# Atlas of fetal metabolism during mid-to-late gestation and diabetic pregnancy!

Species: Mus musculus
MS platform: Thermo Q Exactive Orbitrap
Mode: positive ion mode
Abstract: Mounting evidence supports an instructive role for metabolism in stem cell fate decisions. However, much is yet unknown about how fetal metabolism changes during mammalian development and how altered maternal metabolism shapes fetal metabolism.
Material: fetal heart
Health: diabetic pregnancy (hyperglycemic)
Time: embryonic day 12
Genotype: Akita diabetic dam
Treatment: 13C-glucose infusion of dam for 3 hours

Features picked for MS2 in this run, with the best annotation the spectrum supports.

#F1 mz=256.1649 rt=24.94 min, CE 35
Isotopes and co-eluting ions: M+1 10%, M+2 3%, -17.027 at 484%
89.0602   5 | 108.0944   2 | 163.0774   3 | 165.1396   5 (C10H17N2+) | 166.1220   2 | 166.9756   3 | 193.1336   100 (C11H17N2O+) | 212.0331   11 |
212.1286   9 (C11H18NO3+) | 239.1391   68 (C12H19N2O3+)
Result: C12H22N3O3+; most likely C12H18N2O3 as [M+NH4]+. No structure assigned. (p = 0.94)

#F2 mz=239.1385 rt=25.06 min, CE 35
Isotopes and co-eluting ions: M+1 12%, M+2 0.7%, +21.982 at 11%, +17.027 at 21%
56.0502   5 (C3H6N+) | 148.1121   4 (C10H14N+) | 164.1071   6 (C10H14NO+) | 165.1384   13 (C10H17N2+) | 166.1230   7 (C10H16NO+) | 176.1072   11 (C11H14NO+) | 193.1335   100 (C11H17N2O+) | 212.1278   21 (C11H18NO3+) |
221.1284   10 (C12H17N2O2+) | 239.1389   33 (precursor)
Result: Composition C12H19N2O3+; not identified further. (p = 0.98).
Candidates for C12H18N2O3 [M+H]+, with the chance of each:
O=C(O)C1C2CNCC(C2)C2CCCC(=O)N21: 0.04
2-amino-6-(2-formyl-5-methylpyrrol-1-yl)hexanoic acid, Cc1ccc(C=O)n1CCCCC(N)C(=O)O (in silico): 0.04
O=C(O)C1CC2(CN1)CC1(CCCC1)NC2=O: 0.03
not listed: 0.89

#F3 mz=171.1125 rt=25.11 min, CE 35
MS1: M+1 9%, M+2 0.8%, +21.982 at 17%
72.0451   6 (C3H6NO+) | 83.0861   4 (C6H11+) | 89.0714   12 (C3H9N2O+) | 114.0917   11 (C6H12NO+) | 125.1075   24 (C7H13N2+) | 126.0916   13 (C7H12NO+) | 142.0862   12 (C7H12NO2+) | 153.1021   5 (C8H13N2O+) |
154.0863   12 (C8H12NO2+) | 171.1127   100 (precursor)
Result: Composition C8H15N2O2+; not identified further. (p = 0.99).
Candidates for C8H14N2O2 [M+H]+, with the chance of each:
1,5-diazecane-2,6-dione, O=C1CCCCNC(=O)CCN1: 0.10
not listed: 0.90

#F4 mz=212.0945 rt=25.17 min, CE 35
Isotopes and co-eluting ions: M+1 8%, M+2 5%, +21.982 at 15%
58.0660   1 (C3H8N+) | 72.0814   2 (C4H10N+) | 90.0918   8 (C4H12NO+) | 123.0112   6 (C3H7O3S+) | 168.0687   4 (C5H14NO3S+) | 212.0950   100 (precursor)
Result: Composition C7H18NO4S+; not identified further. (p = 1.00)

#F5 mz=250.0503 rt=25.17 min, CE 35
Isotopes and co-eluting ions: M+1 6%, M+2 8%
107.0578   33 | 160.9674   100 (C3H6KO3S+) | 199.9333   48 | 250.0503   45 (precursor)
Result: Composition C7H17KNO4S+; not identified further. Another ion of the same compound would help confirm this. (p = 0.98)

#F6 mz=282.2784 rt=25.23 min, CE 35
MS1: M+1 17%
69.0706   86 (C5H9+) | 71.0862   43 (C5H11+) | 83.0859   79 (C6H11+) | 97.1020   100 (C7H13+) | 109.1019   60 (C8H13+) | 111.0810   54 (C7H11O+) | 111.1175   39 (C8H15+) | 121.1017   41 (C9H13+) |
135.1170   55 (C10H15+) | 149.1326   50 (C11H17+)
Result: Composition C18H36NO+; not identified further. Likely class: Fatty Acyls. (p = 1.00)

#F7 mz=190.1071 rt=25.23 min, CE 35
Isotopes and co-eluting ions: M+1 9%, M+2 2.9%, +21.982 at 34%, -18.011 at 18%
78.9293   6 | 98.0603   29 (C5H8NO+) | 116.0709   100 (C5H10NO2+) | 149.0232   39 | 162.0555   8 | 190.1082   18 (precursor)
Result: Composition C8H16NO4+; not identified further. (p = 1.00)

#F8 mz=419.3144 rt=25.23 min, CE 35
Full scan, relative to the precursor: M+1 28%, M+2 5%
57.0706   16 (C4H9+) | 71.0862   77 (C5H11+) | 85.1017   37 (C6H13+) | 149.0233   100 (C8H5O3+) | 217.8916   9 | 240.0203   8
Result: The ion is best explained as C26H43O4+.

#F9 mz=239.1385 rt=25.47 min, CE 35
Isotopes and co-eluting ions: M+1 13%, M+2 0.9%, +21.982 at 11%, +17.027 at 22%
148.1113   5 | 164.1074   5 (C10H14NO+) | 165.1384   17 (C10H17N2+) | 166.1223   7 (C10H16NO+) | 176.1070   12 (C11H14NO+) | 193.1335   100 (C11H17N2O+) | 194.1178   5 (C11H16NO2+) | 212.1279   21 (C11H18NO3+) |
221.1282   12 (C12H17N2O2+) | 239.1388   36 (precursor)
Result: Composition C12H19N2O3+; not identified further. (p = 0.98)

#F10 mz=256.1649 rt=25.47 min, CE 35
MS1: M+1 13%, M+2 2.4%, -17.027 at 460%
89.0605   4 | 133.0858   4 | 165.1392   8 (C10H17N2+) | 166.9756   5 | 193.1335   100 (C11H17N2O+) | 212.0325   15 | 212.1282   8 (C11H18NO3+) | 215.0773   4 |
221.1293   7 (C12H17N2O2+) | 239.1388   66 (C12H19N2O3+)
Result: C12H22N3O3+; most likely C12H18N2O3 as [M+NH4]+. No structure assigned. (p = 0.94)

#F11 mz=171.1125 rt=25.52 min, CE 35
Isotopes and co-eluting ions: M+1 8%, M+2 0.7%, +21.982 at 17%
72.0451   7 (C3H6NO+) | 89.0714   13 (C3H9N2O+) | 108.0810   3 (C7H10N+) | 114.0916   13 (C6H12NO+) | 125.1075   26 (C7H13N2+) | 126.0915   14 (C7H12NO+) | 142.0862   13 (C7H12NO2+) | 153.1022   5 (C8H13N2O+) |
154.0863   11 (C8H12NO2+) | 171.1127   100 (precursor)
Result: Composition C8H15N2O2+; not identified further. (p = 0.99).
Candidates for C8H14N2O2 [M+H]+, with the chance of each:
1,5-diazecane-2,6-dione, O=C1CCCCNC(=O)CCN1: 0.10
not listed: 0.90

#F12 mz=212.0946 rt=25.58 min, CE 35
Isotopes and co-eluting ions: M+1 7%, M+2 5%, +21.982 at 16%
58.0660   1 (C3H8N+) | 72.0815   2 (C4H10N+) | 90.0918   7 (C4H12NO+) | 123.0112   5 (C3H7O3S+) | 168.0688   3 (C5H14NO3S+) | 212.0949   100 (precursor)
Result: Composition C7H18NO4S+; not identified further. (p = 1.00)

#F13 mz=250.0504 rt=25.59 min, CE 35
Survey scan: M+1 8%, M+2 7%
50.0679   18 | 150.1449   24 | 160.9672   100 (C3H6KO3S+) | 250.0515   40 (precursor)
Result: Composition C7H17KNO4S+; not identified further. Another ion of the same compound would help confirm this. (p = 0.97)

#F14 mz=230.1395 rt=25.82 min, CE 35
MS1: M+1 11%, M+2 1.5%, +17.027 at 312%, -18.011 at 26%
111.8501   2 | 124.0869   9 (C6H10N3+) | 134.8611   2 | 148.0868   10 (C8H10N3+) | 149.0816   2 (C7H9N4+) | 189.1132   4 (C10H13N4+) | 230.1398   100 (precursor)
Result: Composition C12H16N5+; not identified further. (p = 1.00)

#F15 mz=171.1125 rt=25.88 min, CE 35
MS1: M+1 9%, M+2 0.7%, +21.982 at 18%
72.0450   5 (C3H6NO+) | 83.0862   3 (C6H11+) | 89.0714   11 (C3H9N2O+) | 114.0915   12 (C6H12NO+) | 125.1074   24 (C7H13N2+) | 126.0915   13 (C7H12NO+) | 142.0862   9 (C7H12NO2+) | 153.1020   4 (C8H13N2O+) |
154.0862   11 (C8H12NO2+) | 171.1127   100 (precursor)
Result: Composition C8H15N2O2+; not identified further. (p = 0.99).
Candidates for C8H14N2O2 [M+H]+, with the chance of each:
1,5-diazecane-2,6-dione, O=C1CCCCNC(=O)CCN1: 0.10
not listed: 0.90

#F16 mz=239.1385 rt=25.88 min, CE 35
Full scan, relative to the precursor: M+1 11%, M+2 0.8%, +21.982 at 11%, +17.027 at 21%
56.0502   5 (C3H6N+) | 148.1118   5 (C10H14N+) | 164.1062   6 | 165.1387   16 (C10H17N2+) | 166.1225   8 (C10H16NO+) | 176.1069   12 (C11H14NO+) | 193.1336   100 (C11H17N2O+) | 212.1279   24 (C11H18NO3+) |
221.1283   14 (C12H17N2O2+) | 239.1390   34 (precursor)
Result: Composition C12H19N2O3+; not identified further. (p = 0.98)

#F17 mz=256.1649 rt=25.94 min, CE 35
89.0604   6 | 165.1392   6 (C10H17N2+) | 166.9751   6 | 193.1336   100 (C11H17N2O+) | 212.0323   17 | 212.1290   7 (C11H18NO3+) | 221.1288   4 | 222.1365   2 |
239.1388   58 (C12H19N2O3+)
Result: C12H22N3O3+; most likely C12H18N2O3 as [M+NH4]+. No structure assigned. (p = 0.94)

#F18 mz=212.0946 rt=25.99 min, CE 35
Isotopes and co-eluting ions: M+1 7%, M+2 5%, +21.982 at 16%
72.0814   2 (C4H10N+) | 90.0918   7 (C4H12NO+) | 123.0112   5 (C3H7O3S+) | 168.0688   3 (C5H14NO3S+) | 212.0949   100 (precursor)
Result: Composition C7H18NO4S+; not identified further. (p = 1.00).
Candidates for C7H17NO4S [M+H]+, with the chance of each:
C[N+](C)(CCO)CCCS(=O)(=O)[O-]: 0.30
not listed: 0.70

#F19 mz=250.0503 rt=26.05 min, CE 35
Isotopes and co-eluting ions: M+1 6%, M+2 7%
52.0255   31 | 58.0286   34 (C2H4NO+) | 109.0703   37 | 148.9301   37 (CH2KO4S+) | 160.9673   100 (C3H6KO3S+) | 199.9348   43 | 250.0524   59 (precursor)
Result: Composition C7H17KNO4S+; not identified further. Another ion of the same compound would help confirm this. (p = 0.96)

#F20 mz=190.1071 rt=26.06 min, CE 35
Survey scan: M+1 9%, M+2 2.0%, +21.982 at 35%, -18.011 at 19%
98.0606   25 (C5H8NO+) | 116.0709   100 (C5H10NO2+) | 149.0232   24 | 190.1078   15 (precursor)
Result: Composition C8H16NO4+; not identified further. (p = 1.00)
